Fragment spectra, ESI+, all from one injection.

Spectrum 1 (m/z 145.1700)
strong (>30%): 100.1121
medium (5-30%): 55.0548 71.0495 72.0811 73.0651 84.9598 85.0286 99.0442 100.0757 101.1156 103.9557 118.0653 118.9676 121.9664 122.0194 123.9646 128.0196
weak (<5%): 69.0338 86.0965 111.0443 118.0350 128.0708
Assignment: Likely formula C8H20N2 ([M+H]+, ion C8H21N2+). (p = 0.91). Retention 1.4 min.
Peak assignments: 100.1121 C6H14N+; 86.0965 C5H12N+; 72.0811 C4H10N+; 55.0548 C4H7+

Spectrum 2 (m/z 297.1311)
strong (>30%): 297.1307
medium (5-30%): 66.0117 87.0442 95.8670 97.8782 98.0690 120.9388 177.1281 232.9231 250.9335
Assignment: Unknown. Retention 1.4 min.

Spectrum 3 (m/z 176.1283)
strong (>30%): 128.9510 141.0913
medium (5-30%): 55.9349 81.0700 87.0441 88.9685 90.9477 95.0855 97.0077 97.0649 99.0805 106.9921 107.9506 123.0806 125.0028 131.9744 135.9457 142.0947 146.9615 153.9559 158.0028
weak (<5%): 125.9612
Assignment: Likely formula C8H14O3 ([M+NH4]+, ion C8H18NO3+). (p = 0.94). Retention 1.4 min.
Peak assignments: 141.0913 C8H13O2+; 123.0806 C8H11O+; 99.0805 C6H11O+; 97.0649 C6H9O+; 95.0855 C7H11+; 87.0441 C4H7O2+; 81.0700 C6H9+
Chance of each structure for C8H14O3 [M+NH4]+: 5-ethyl-5-[(1R)-1-hydroxyethyl]oxolan-2-one, CCC1(C(C)O)CCC(=O)O1, p=0.05; 4-ethyl-5-oxohexanoic acid, CCC(CCC(=O)O)C(C)=O, p=0.05; 6-(1-hydroxyethyl)-5-methyloxan-2-one, CC(O)C1OC(=O)CCC1C, p=0.04; not listed, p=0.86

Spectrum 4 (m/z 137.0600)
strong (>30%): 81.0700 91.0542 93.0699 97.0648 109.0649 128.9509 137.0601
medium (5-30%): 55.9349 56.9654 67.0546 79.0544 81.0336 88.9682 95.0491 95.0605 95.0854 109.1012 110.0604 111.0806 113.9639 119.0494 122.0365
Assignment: Ion formula C8H9O2+; adduct and structure open. (p = 1.00). Retention 1.4 min.
Peak assignments: 137.0601 C8H9O2+ (precursor); 122.0365 C7H6O2+•; 119.0494 C8H7O+; 109.0649 C7H9O+; 95.0491 C6H7O+; 93.0699 C7H9+; 91.0542 C7H7+; 81.0700 C6H9+; 81.0336 C5H5O+; 79.0544 C6H7+; 67.0546 C5H7+

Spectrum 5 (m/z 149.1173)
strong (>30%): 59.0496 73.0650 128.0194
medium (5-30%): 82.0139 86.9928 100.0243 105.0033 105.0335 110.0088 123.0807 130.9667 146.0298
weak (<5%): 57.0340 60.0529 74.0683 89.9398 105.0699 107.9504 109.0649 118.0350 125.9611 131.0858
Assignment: Likely formula C7H16O3 ([M+H]+, ion C7H17O3+). Likely class: Organooxygen compounds. (p = 0.97). Retention 1.5 min.
Peak assignments: 73.0650 C4H9O+; 59.0496 C3H7O+; 57.0340 C3H5O+

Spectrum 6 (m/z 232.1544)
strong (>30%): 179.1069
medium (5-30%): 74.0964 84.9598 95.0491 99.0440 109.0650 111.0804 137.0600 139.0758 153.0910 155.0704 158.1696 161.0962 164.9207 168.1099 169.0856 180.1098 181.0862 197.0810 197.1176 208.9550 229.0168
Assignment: Ion formula C11H22NO4+; adduct and structure open. (p = 0.97). Retention 1.5 min.
Peak assignments: 197.1176 C11H17O3+; 179.1069 C11H15O2+; 169.0856 C9H13O3+; 161.0962 C11H13O+; 155.0704 C8H11O3+; 153.0910 C9H13O2+; 139.0758 C8H11O2+; 137.0600 C8H9O2+; 111.0804 C7H11O+; 109.0650 C7H9O+; 99.0440 C5H7O2+; 95.0491 C6H7O+

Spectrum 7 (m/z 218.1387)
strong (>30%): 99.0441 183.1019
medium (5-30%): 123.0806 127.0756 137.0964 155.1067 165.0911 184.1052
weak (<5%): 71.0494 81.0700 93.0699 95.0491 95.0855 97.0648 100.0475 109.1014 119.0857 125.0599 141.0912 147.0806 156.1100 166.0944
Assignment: Likely formula C10H16O4 ([M+NH4]+, ion C10H20NO4+). (p = 0.99). Retention 1.7 min.
Peak assignments: 183.1019 C10H15O3+; 165.0911 C10H13O2+; 155.1067 C9H15O2+; 141.0912 C8H13O2+; 137.0964 C9H13O+; 127.0756 C7H11O2+; 125.0599 C7H9O2+; 123.0806 C8H11O+; 99.0441 C5H7O2+
Chance of each structure for C10H16O4 [M+NH4]+: 6,9-dioxo-decanoic acid, CC(=O)CCC(=O)CCCCC(=O)O, p=0.18; not listed, p=0.82

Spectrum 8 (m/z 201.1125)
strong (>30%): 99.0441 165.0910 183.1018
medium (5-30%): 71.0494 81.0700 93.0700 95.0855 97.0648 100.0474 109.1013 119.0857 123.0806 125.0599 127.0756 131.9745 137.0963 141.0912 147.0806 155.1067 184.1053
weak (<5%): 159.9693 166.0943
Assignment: Ion formula C10H17O4+; adduct and structure open. (p = 1.00). Retention 1.7 min.
Peak assignments: 183.1018 C10H15O3+; 165.0910 C10H13O2+; 155.1067 C9H15O2+; 147.0806 C10H11O+; 141.0912 C8H13O2+; 137.0963 C9H13O+; 127.0756 C7H11O2+; 125.0599 C7H9O2+; 123.0806 C8H11O+; 119.0857 C9H11+; 109.1013 C8H13+; 99.0441 C5H7O2+; 97.0648 C6H9O+; 95.0855 C7H11+; 93.0700 C7H9+; 81.0700 C6H9+; 71.0494 C4H7O+

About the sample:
Organism or sample type: Homo sapiens
Mass spectrometer: Q Exactive
Study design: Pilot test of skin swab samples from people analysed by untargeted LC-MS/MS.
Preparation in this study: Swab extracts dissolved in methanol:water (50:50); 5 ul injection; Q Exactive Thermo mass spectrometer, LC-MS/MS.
Sample metadata: method: Q Exactive, LC-MS/MS; extract: methanol:water (50:50); material: skin swab
Project: CMI Loreal pilot swab samples test
Tags: skin
Accession: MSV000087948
